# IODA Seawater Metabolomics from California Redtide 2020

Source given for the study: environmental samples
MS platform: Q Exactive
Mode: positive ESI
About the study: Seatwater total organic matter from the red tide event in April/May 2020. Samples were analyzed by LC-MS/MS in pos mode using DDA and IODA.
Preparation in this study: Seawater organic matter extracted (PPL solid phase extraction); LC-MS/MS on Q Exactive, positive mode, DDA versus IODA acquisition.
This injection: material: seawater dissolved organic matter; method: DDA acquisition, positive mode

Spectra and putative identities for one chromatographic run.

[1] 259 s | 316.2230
(86.0970, 1000) (C5H12N+);(157.1336, 882) (C8H17N2O+ (C7H13NO3 lost));(185.1286, 318) (C9H17N2O2+ (C6H13NO2 lost));(132.1020, 127) (C6H14NO2+ (C9H16N2O2 lost));(203.1389, 101) (C9H19N2O3+ (C6H11NO lost));(281.1385, 89);(263.1283, 83);(281.1031, 55);(233.1178, 54);(217.1217, 53)
Call: C15H30N3O4+; most likely C15H29N3O4 as [M+H]+. No structure assigned.
Possible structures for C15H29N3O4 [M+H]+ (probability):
Leu-Ala-Leu, CC(C)CC(N)C(=O)NC(C)C(=O)NC(CC(C)C)C(=O)O, p=13%
other, p=87%

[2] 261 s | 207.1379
(207.1379, 1000) (C13H19O2+ precursor);(163.1116, 207) (C11H15O+ (C2H4O lost));(189.1273, 116) (C13H17O+ (H2O lost));(147.0440, 110);(119.0857, 80) (C9H11+ (C4H8O2 lost));(121.1013, 59);(105.0702, 56) (C8H9+ (C5H10O2 lost));(143.0855, 54) (C11H11+ (C2H8O2 lost));(145.1011, 53);(147.0804, 47) (C10H11O+ (C3H8O lost))
Call: Composition C13H19O2+; not identified further.

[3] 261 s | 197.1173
(179.1066, 1000) (C11H15O2+ (H2O lost));(197.1169, 869) (C11H17O3+ precursor);(135.1169, 507) (C10H15+ (CH2O3 lost));(107.0859, 454) (C8H11+ (C3H6O3 lost));(133.1013, 415);(161.0960, 336) (C11H13O+ (2 H2O lost));(137.0962, 160) (C9H13O+ (C2H4O2 lost));(93.0704, 151) (C7H9+ (C4H8O3 lost));(105.0702, 143) (C8H9+ (C3H8O3 lost));(137.0599, 123) (C8H9O2+ (C3H8O lost))
Call: Neutral formula C11H16O3 ([M+H]+); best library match Loliolide, SMILES CC1(C)CC(O)CC2(C)OC(=O)C=C12.

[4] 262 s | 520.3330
(89.0603, 1000) (C4H9O2+);(133.0861, 664);(177.1123, 154) (C8H17O4+);(503.3051, 100);(87.0446, 87) (C4H7O2+);(221.1382, 31) (C10H21O5+);(131.0705, 27) (C6H11O3+);(283.1749, 19);(175.0965, 18) (C8H15O4+);(239.1488, 14)
Call: [M+NH4]+ of undecaethylene glycol (C22H46O12); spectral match. OCCOCCOCCOCCOCCOCCOCCOCCOCCOCCOCCO

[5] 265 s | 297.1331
(297.1320, 1000) (C15H21O6+ precursor);(279.1239, 420) (C15H19O5+ (H2O lost));(233.1168, 332) (C14H17O3+ (CH2O2 + H2O lost));(261.1129, 332) (C15H17O4+ (2 H2O lost));(251.1277, 243) (C14H19O4+ (CH2O2 lost));(191.1064, 217) (C12H15O2+ (C3H6O4 lost));(215.1058, 199);(223.0601, 195) (C11H11O5+ (C4H10O lost));(173.0959, 190) (C12H13O+ (C3H8O5 lost));(232.9279, 187)
Call: C15H21O6+; most likely C15H20O6 as [M+H]+. No structure assigned.

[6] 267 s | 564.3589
(89.0602, 1000) (C4H9O2+);(133.0860, 648);(177.1122, 163) (C8H17O4+);(87.0446, 115) (C4H7O2+);(547.3338, 67) (C24H51O13+ (NH3 lost));(131.0704, 36) (C6H11O3+);(221.1390, 23) (C10H21O5+);(175.0966, 19) (C8H15O4+);(86.0972, 16);(283.1747, 15)
Call: C24H50O13, seen as [M+NH4]+. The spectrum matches dodecaethylene glycol, OCCOCCOCCOCCOCCOCCOCCOCCOCCOCCOCCOCCO (MSI level 2). Stereochemistry is not determined.

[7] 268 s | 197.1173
(179.1066, 1000) (C11H15O2+ (H2O lost));(197.1171, 824) (C11H17O3+ precursor);(135.1169, 547) (C10H15+ (CH2O3 lost));(133.1013, 422);(107.0859, 412) (C8H11+ (C3H6O3 lost));(161.0961, 337) (C11H13O+ (2 H2O lost));(93.0704, 135) (C7H9+ (C4H8O3 lost));(151.1118, 91) (C10H15O+ (CH2O2 lost));(137.0961, 91) (C9H13O+ (C2H4O2 lost));(105.0702, 91) (C8H9+ (C3H8O3 lost))
Call: Level 2: Loliolide | C11H16O3 | [M+H]+ | C1(O)CC(C)(C)C2=CC(=O)OC2(C)C1

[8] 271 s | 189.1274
(156.0934, 1000) (C12H12+•);(144.0934, 870) (C11H12+•);(189.1273, 789) (C13H17O+ precursor);(159.1168, 541) (C12H15+ (CH2O lost));(119.0858, 533) (C9H11+ (C4H6O lost));(131.0857, 511) (C10H11+ (C3H6O lost));(143.0856, 510) (C11H11+ (C2H6O lost));(128.0622, 497) (C10H8+•);(147.0441, 490);(129.0700, 467) (C10H9+ (C3H8O lost))
Call: Composition C13H17O+; not identified further.

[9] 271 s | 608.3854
(89.0603, 1000) (C4H9O2+);(133.0860, 664);(177.1122, 151) (C8H17O4+);(87.0446, 149) (C4H7O2+);(591.3588, 46);(131.0705, 33);(175.0964, 22);(221.1382, 22) (C10H21O5+);(86.0970, 19);(117.0911, 19) (C6H13O2+)
Call: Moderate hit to HO-PEG13-OH, OCCOCCOCCOCCOCCOCCOCCOCCOCCOCCOCCOCCOCCO; C26H54O14 as [M+NH4]+. The formula is firmer than the structure.

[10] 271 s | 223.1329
(167.0704, 1000) (C9H11O3+ (C4H8 lost));(223.1308, 705) (C13H19O3+ precursor);(163.1118, 678) (C11H15O+ (C2H4O2 lost));(205.1221, 612) (C13H17O2+ (H2O lost));(107.0859, 516) (C8H11+ (C5H8O3 lost));(165.0911, 504) (C10H13O2+ (C3H6O lost));(121.1013, 324);(123.0807, 318);(145.1012, 283);(125.0599, 243) (C7H9O2+ (C6H10O lost))
Call: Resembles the [M+H-H2O]+ spectrum of 9-Epiblumenol B (CC1=CC(=O)CC(C)(C)C1(O)CCC(C)O, m/z 209.1536); the precursor differs by +O -H2. 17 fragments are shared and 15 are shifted. Ion formula C13H19O3+. Treat the relationship as a lead only.

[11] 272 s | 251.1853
(117.0913, 1000) (C6H13O2+ (C6H14O3 lost));(251.1851, 207) (C12H27O5+ precursor);(193.0839, 192);(121.1014, 160);(95.0497, 151) (C6H7O+ (C6H20O4 lost));(233.1165, 145);(175.1330, 127) (C9H19O3+ (C3H8O2 lost));(205.1218, 103);(191.1065, 97);(145.1011, 97)
Call: C12H27O5+; most likely C12H26O5 as [M+H]+. No structure assigned.
Possible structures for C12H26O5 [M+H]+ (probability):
Tetrapropylene glycol, CC(O)COC(C)COC(C)COC(C)CO, p=16%
3-[3-[3-(3-hydroxypropoxy)propoxy]propoxy]propan-1-ol, OCCCOCCCOCCCOCCCO, p=7%
CC(O)COC(C)COCC(C)OCC(C)O, p=6%
CC(O)COCC(C)OC(C)COCC(C)O, p=4%
other, p=67%

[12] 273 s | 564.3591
(89.0603, 1000) (C4H9O2+);(133.0860, 673);(177.1122, 166) (C8H17O4+);(87.0447, 106) (C4H7O2+);(547.3318, 59) (C24H51O13+ (NH3 lost));(86.0971, 53);(131.0706, 48) (C6H11O3+);(120.0812, 32);(221.1383, 28);(283.1754, 28)
Call: Composition C24H54NO13+; not identified further.

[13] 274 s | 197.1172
(179.1065, 1000) (C11H15O2+ (H2O lost));(197.1169, 901) (C11H17O3+ precursor);(107.0859, 529) (C8H11+ (C3H6O3 lost));(135.1169, 527) (C10H15+ (CH2O3 lost));(133.1013, 450);(161.0961, 404) (C11H13O+ (2 H2O lost));(137.0961, 169) (C9H13O+ (C2H4O2 lost));(151.1119, 167) (C10H15O+ (CH2O2 lost));(93.0704, 157) (C7H9+ (C4H8O3 lost));(109.1015, 144) (C8H13+ (C3H4O3 lost))
Call: Putatively Loliolide (C11H16O3, [M+H]+): OC1CC(C)(C)C2=CC(=O)OC2(C)C1 No standard was run, so an isomer is possible.

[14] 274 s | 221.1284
(161.1073, 1000) (C10H13N2+ (C2H4O2 lost));(179.1178, 850) (C10H15N2O+ (C2H2O lost));(137.1073, 572) (C8H13N2+ (C4H4O2 lost));(120.0810, 41) (C8H10N+ (C4H7NO2 lost));(175.1113, 13);(93.0703, 10)
Call: C12H17N2O2+; most likely C12H16N2O2 as [M+H]+. No structure assigned.
Possible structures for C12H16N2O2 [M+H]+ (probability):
N-(2-acetamido-4,5-dimethylphenyl)acetamide, CC(=O)Nc1cc(C)c(C)cc1NC(C)=O, p=30%
other, p=70%

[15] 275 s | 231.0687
(214.0658, 1000) (C10H14O3S+•);(231.0682, 836) (C10H15O4S+ precursor);(216.0450, 435) (C9H12O4S+•);(199.0424, 234) (C9H11O3S+ (CH4O lost));(168.0780, 234) (C9H12O3+•);(153.0545, 112) (C8H9O3+ (C2H6OS lost));(201.0217, 92) (C8H9O4S+ (C2H6 lost));(213.0922, 52);(185.1322, 49);(185.0961, 43)
Call: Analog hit: Tolmesoxide | COc1cc(C)c([S+](C)[O-])cc1OC | [M+H]+ | delta +15.9949 | +O. 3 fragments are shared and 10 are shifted. Likely C10H14O4S, observed as [M+H]+. Reads as an extra oxygen (hydroxylated or oxidized form). Treat the relationship as a lead only.

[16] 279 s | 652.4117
(89.0603, 1000) (C4H9O2+);(133.0861, 667);(87.0446, 184) (C4H7O2+);(177.1122, 158) (C8H17O4+);(131.0703, 47) (C6H11O3+);(635.3832, 46);(86.0969, 22);(221.1385, 21) (C10H21O5+);(175.0964, 21) (C8H15O4+);(117.0915, 20) (C6H13O2+)
Call: C28H58O15, [M+NH4]+: HO-PEG14-OH or an isomer (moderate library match). OCCOCCOCCOCCOCCOCCOCCOCCOCCOCCOCCOCCOCCOCCO

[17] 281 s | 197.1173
(179.1066, 1000) (C11H15O2+ (H2O lost));(197.1172, 904) (C11H17O3+ precursor);(107.0859, 488) (C8H11+ (C3H6O3 lost));(133.1013, 473);(135.1169, 445) (C10H15+ (CH2O3 lost));(161.0961, 324) (C11H13O+ (2 H2O lost));(151.1116, 202) (C10H15O+ (CH2O2 lost));(137.0961, 181) (C9H13O+ (C2H4O2 lost));(93.0704, 181) (C7H9+ (C4H8O3 lost));(105.0703, 158) (C8H9+ (C3H8O3 lost))
Call: [M+H]+, C11H16O3, CC1(C)CC(O)CC2(C)OC(=O)C=C12, Loliolide [level 2]

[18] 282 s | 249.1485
(249.1489, 1000) (C15H21O3+ precursor);(231.1375, 468) (C15H19O2+ (H2O lost));(193.0860, 404) (C11H13O3+ (C4H8 lost));(119.0858, 318) (C9H11+ (C6H10O3 lost));(143.1067, 298) (C8H15O2+ (C7H6O lost));(213.1275, 282) (C15H17O+ (2 H2O lost));(147.0806, 225) (C10H11O+ (C5H10O2 lost));(203.1431, 210) (C14H19O+ (CH2O2 lost));(189.1272, 208) (C13H17O+ (C2H4O2 lost));(175.0754, 194) (C11H11O2+ (C4H10O lost))
Call: Composition C15H21O3+; not identified further.

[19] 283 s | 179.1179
(137.1073, 1000) (C8H13N2+ (C2H2O lost));(161.1073, 924) (C10H13N2+ (H2O lost));(179.1183, 179) (C10H15N2O+ precursor);(133.1012, 118);(105.0703, 89) (C8H9+ (C2H6N2O lost));(120.0810, 87) (C8H10N+ (C2H5NO lost));(119.0858, 82) (C9H11+ (CH4N2O lost));(133.0650, 55) (C9H9O+ (CH6N2 lost));(93.0704, 54) (C7H9+ (C3H6N2O lost));(151.1118, 54)
Call: Composition C10H15N2O+; not identified further.

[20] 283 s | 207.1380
(207.1378, 1000) (C13H19O2+ precursor);(189.1274, 255) (C13H17O+ (H2O lost));(119.0857, 237) (C9H11+ (C4H8O2 lost));(147.1168, 217) (C11H15+ (C2H4O2 lost));(163.1117, 212) (C11H15O+ (C2H4O lost));(147.0441, 169);(149.0961, 163) (C10H13O+ (C3H6O lost));(105.0702, 160) (C8H9+ (C5H10O2 lost));(161.0959, 154) (C11H13O+ (C2H6O lost));(147.0806, 142) (C10H11O+ (C3H8O lost))
Call: Composition C13H19O2+; not identified further.

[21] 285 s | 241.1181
(223.1079, 1000) (C11H15N2O3+ (H2O lost));(163.0867, 471) (C9H11N2O+ (C2H6O3 lost));(223.1329, 465);(205.1223, 409);(125.0963, 381) (C8H13O+ (C3H4N2O3 lost));(167.0703, 375) (C9H11O3+ (C2H6N2O lost));(107.0858, 304) (C8H11+ (C3H6N2O4 lost));(181.0846, 266);(151.0866, 261) (C8H11N2O+ (C3H6O3 lost));(208.0841, 259) (C10H12N2O3+•)
Call: C11H17N2O4+; most likely C11H16N2O4 as [M+H]+. No structure assigned.

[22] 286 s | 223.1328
(223.1327, 1000) (C13H19O3+ precursor);(85.0290, 271) (C4H5O2+ (C9H14O lost));(121.1014, 198);(205.1223, 103) (C13H17O2+ (H2O lost));(163.1117, 85) (C11H15O+ (C2H4O2 lost));(93.0704, 75) (C7H9+ (C6H10O3 lost));(119.0858, 72) (C9H11+ (C4H8O3 lost));(107.0859, 45) (C8H11+ (C5H8O3 lost));(179.1066, 42) (C11H15O2+ (C2H4O lost));(145.1012, 40)
Call: Composition C13H19O3+; not identified further.

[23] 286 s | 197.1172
(179.1066, 1000) (C11H15O2+ (H2O lost));(197.1172, 978) (C11H17O3+ precursor);(135.1169, 576) (C10H15+ (CH2O3 lost));(133.1013, 380);(107.0859, 376) (C8H11+ (C3H6O3 lost));(161.0961, 310) (C11H13O+ (2 H2O lost));(93.0704, 115) (C7H9+ (C4H8O3 lost));(105.0702, 74) (C8H9+ (C3H8O3 lost));(151.1117, 61) (C10H15O+ (CH2O2 lost));(137.0961, 55) (C9H13O+ (C2H4O2 lost))
Call: Putatively Loliolide (C11H16O3, [M+H]+): CC1(C)CC(O)CC2(C)OC(=O)C=C12 A positional isomer or stereoisomer could give the same spectrum.

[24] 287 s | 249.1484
(249.1488, 1000) (C15H21O3+ precursor);(231.1376, 460) (C15H19O2+ (H2O lost));(119.0858, 316) (C9H11+ (C6H10O3 lost));(203.1432, 258) (C14H19O+ (CH2O2 lost));(193.0860, 247) (C11H13O3+ (C4H8 lost));(127.0755, 238) (C7H11O2+ (C8H10O lost));(111.0807, 221) (C7H11O+ (C8H10O2 lost));(147.0805, 210) (C10H11O+ (C5H10O2 lost));(213.1273, 209) (C15H17O+ (2 H2O lost));(189.1273, 204) (C13H17O+ (C2H4O2 lost))
Call: Composition C15H21O3+; not identified further.

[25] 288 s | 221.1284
(161.1073, 1000) (C10H13N2+ (C2H4O2 lost));(179.1180, 865) (C10H15N2O+ (C2H2O lost));(137.1073, 573) (C8H13N2+ (C4H4O2 lost));(120.0809, 31);(175.1115, 30);(119.0858, 27);(133.1014, 27);(203.1052, 26);(90.9771, 21);(91.0545, 17)
Call: C12H17N2O2+; most likely C12H16N2O2 as [M+H]+. No structure assigned.
Possible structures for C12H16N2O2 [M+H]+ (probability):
N-(2-acetamido-4,5-dimethylphenyl)acetamide, CC(=O)Nc1cc(C)c(C)cc1NC(C)=O, p=30%
other, p=70%

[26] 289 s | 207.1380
(207.1378, 1000) (C13H19O2+ precursor);(189.1273, 308) (C13H17O+ (H2O lost));(119.0858, 277) (C9H11+ (C4H8O2 lost));(147.1169, 243) (C11H15+ (C2H4O2 lost));(161.0960, 225) (C11H13O+ (C2H6O lost));(105.0703, 221) (C8H9+ (C5H10O2 lost));(163.1117, 213) (C11H15O+ (C2H4O lost));(149.0961, 193) (C10H13O+ (C3H6O lost));(147.0804, 174) (C10H11O+ (C3H8O lost));(123.0806, 168)
Call: Composition C13H19O2+; not identified further.

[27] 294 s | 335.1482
(335.1476, 1000) (C18H23O6+ precursor);(317.1385, 224) (C18H21O5+ (H2O lost));(317.1017, 113);(271.1338, 104) (C17H19O3+ (CH2O2 + H2O lost));(289.1450, 89) (C17H21O4+ (CH2O2 lost));(107.0858, 78) (C8H11+);(317.1757, 71);(215.1073, 68) (C14H15O2+ (C4H8O4 lost));(119.0861, 66) (C9H11+);(159.1173, 65) (C12H15+ (C6H8O6 lost))
Call: Composition C18H23O6+; not identified further.

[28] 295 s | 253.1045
(253.1047, 1000) (C11H18NaO5+ precursor);(193.0837, 329) (C9H14NaO3+ (C2H4O2 lost));(235.1327, 119);(217.1224, 74);(133.1012, 62);(189.1275, 62);(119.0858, 58) (C9H11+ (C2H7NaO5 lost));(207.1012, 58);(147.1170, 55);(175.1119, 54)
Call: C11H18NaO5+; most likely C11H18O5 as [M+Na]+. No structure assigned.

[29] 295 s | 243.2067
(159.1492, 1000) (C8H19N2O+ (C5H8O lost));(142.1227, 981) (C8H16NO+ (C5H11NO lost));(243.2067, 518) (C13H27N2O2+ precursor);(156.1384, 436) (C9H18NO+ (C4H9NO lost));(173.1649, 241) (C9H21N2O+ (C4H6O lost));(85.0653, 38);(207.1016, 29);(155.1543, 26);(141.1387, 25);(179.1068, 13)
Call: C13H27N2O2+; most likely C13H26N2O2 as [M+H]+. No structure assigned.
Possible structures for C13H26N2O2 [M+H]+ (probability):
N-[4-(butanoylamino)butyl]-3-methylbutanamide, CCCC(=O)NCCCCNC(=O)CC(C)C, p=28%
CCCCC(=O)NCCCCNC(=O)CCC (in silico), p=3%
other, p=69%

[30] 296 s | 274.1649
(239.1277, 1000) (C13H19O4+ (H2O + NH3 lost));(193.1223, 880) (C12H17O2+ (CH7NO3 lost));(221.1172, 633) (C13H17O3+ (2 H2O + NH3 lost));(113.0600, 544) (C6H9O2+ (C7H15NO3 lost));(211.1329, 501) (C12H19O3+ (CH5NO2 lost));(111.0808, 433) (C7H11O+ (C6H13NO4 lost));(257.1384, 413) (C13H21O5+ (NH3 lost));(111.0444, 279) (C6H7O2+ (C7H17NO3 lost));(101.0602, 275) (C5H9O2+ (C8H15NO3 lost));(175.1118, 251) (C12H15O+ (CH9NO4 lost))
Call: Composition C13H24NO5+; not identified further.

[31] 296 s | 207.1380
(207.1378, 1000) (C13H19O2+ precursor);(161.0960, 336) (C11H13O+ (C2H6O lost));(189.1273, 335) (C13H17O+ (H2O lost));(119.0858, 325) (C9H11+ (C4H8O2 lost));(105.0703, 298) (C8H9+ (C5H10O2 lost));(147.0803, 285) (C10H11O+ (C3H8O lost));(149.0961, 272) (C10H13O+ (C3H6O lost));(147.1167, 256) (C11H15+ (C2H4O2 lost));(133.1012, 231);(121.1014, 177)
Call: Composition C13H19O2+; not identified further.

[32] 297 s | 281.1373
(281.1365, 1000) (C15H21O5+ precursor);(263.1277, 244) (C15H19O4+ (H2O lost));(217.1221, 171) (C14H17O2+ (CH2O2 + H2O lost));(221.1168, 117) (C13H17O3+ (C2H4O2 lost));(235.1323, 112) (C14H19O3+ (CH2O2 lost));(175.1116, 107) (C12H15O+ (C3H6O4 lost));(245.1174, 103) (C15H17O3+ (2 H2O lost));(133.1012, 85);(107.0859, 79) (C8H11+ (C7H10O5 lost));(109.0651, 78) (C7H9O+ (C8H12O4 lost))
Call: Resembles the [M+H-H2O]+ spectrum of artemisinin (CC1CCC2C(C)C(=O)OC3OC4(C)CCC1C32OO4, m/z 265.1434); the precursor differs by +O. 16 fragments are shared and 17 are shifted. Ion formula C15H21O5+. Treat the relationship as a lead only.

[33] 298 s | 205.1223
(205.1221, 1000) (C13H17O2+ precursor);(145.1012, 271);(163.1117, 223) (C11H15O+ (C2H2O lost));(159.1168, 206) (C12H15+ (CH2O2 lost));(85.0290, 196) (C4H5O2+ (C9H12 lost));(119.0859, 151) (C9H11+ (C4H6O2 lost));(105.0703, 150) (C8H9+ (C5H8O2 lost));(159.0805, 141) (C11H11O+ (C2H6O lost));(187.1119, 137) (C13H15O+ (H2O lost));(121.1014, 130)
Call: Composition C13H17O2+; not identified further.

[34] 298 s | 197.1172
(179.1067, 1000) (C11H15O2+ (H2O lost));(197.1172, 954) (C11H17O3+ precursor);(135.1169, 558) (C10H15+ (CH2O3 lost));(107.0859, 358) (C8H11+ (C3H6O3 lost));(133.1013, 353);(161.0961, 302) (C11H13O+ (2 H2O lost));(93.0704, 108) (C7H9+ (C4H8O3 lost));(105.0703, 70) (C8H9+ (C3H8O3 lost));(151.1117, 65) (C10H15O+ (CH2O2 lost));(137.0961, 63) (C9H13O+ (C2H4O2 lost))
Call: Neutral formula C11H16O3 ([M+H]+); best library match Loliolide, SMILES CC1(C)CC(O)CC2(C)OC(=O)C=C12. Isomers are not excluded.

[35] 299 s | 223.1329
(223.1327, 1000) (C13H19O3+ precursor);(85.0290, 299) (C4H5O2+ (C9H14O lost));(121.1014, 232);(205.1223, 193) (C13H17O2+ (H2O lost));(163.1117, 154) (C11H15O+ (C2H4O2 lost));(145.1013, 141);(187.1118, 128) (C13H15O+ (2 H2O lost));(175.1118, 117) (C12H15O+ (CH4O2 lost));(119.0858, 102) (C9H11+ (C4H8O3 lost));(93.0704, 99) (C7H9+ (C6H10O3 lost))
Call: C13H19O3+; most likely C13H18O3 as [M+H]+. No structure assigned.

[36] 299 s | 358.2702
(86.0971, 1000) (C5H12N+);(199.1806, 555) (C11H23N2O+ (C7H13NO3 lost));(227.1756, 183) (C12H23N2O2+ (C6H13NO2 lost));(323.1500, 78);(323.1133, 73);(305.1396, 63);(245.1863, 55) (C12H25N2O3+ (C6H11NO lost));(277.1431, 44);(295.1185, 36);(287.1289, 35)
Call: C18H36N3O4+; most likely C18H35N3O4 as [M+H]+. No structure assigned.

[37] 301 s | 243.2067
(159.1493, 1000) (C8H19N2O+ (C5H8O lost));(142.1227, 971) (C8H16NO+ (C5H11NO lost));(243.2068, 496) (C13H27N2O2+ precursor);(156.1384, 451) (C9H18NO+ (C4H9NO lost));(173.1649, 263) (C9H21N2O+ (C4H6O lost));(207.1016, 59);(85.0654, 42) (C5H9O+ (C8H18N2O lost));(179.1069, 42);(119.0858, 36);(123.0809, 36)
Call: C13H27N2O2+; most likely C13H26N2O2 as [M+H]+. No structure assigned.
Possible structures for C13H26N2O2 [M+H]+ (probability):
N-[4-(butanoylamino)butyl]-3-methylbutanamide, CCCC(=O)NCCCCNC(=O)CC(C)C, p=28%
CCCCC(=O)NCCCCNC(=O)CCC (in silico), p=3%
other, p=69%

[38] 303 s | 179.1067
(179.1063, 1000) (C11H15O2+ precursor);(133.1013, 576);(161.0958, 336) (C11H13O+ (H2O lost));(119.0858, 283) (C9H11+ (C2H4O2 lost));(105.0702, 273) (C8H9+ (C3H6O2 lost));(137.0958, 208) (C9H13O+ (C2H2O lost));(107.0859, 197) (C8H11+ (C3H4O2 lost));(95.0496, 159) (C6H7O+ (C5H8O lost));(91.0547, 154) (C7H7+ (C4H8O2 lost));(133.0649, 154) (C9H9O+ (C2H6O lost))
Call: Composition C11H15O2+; not identified further.
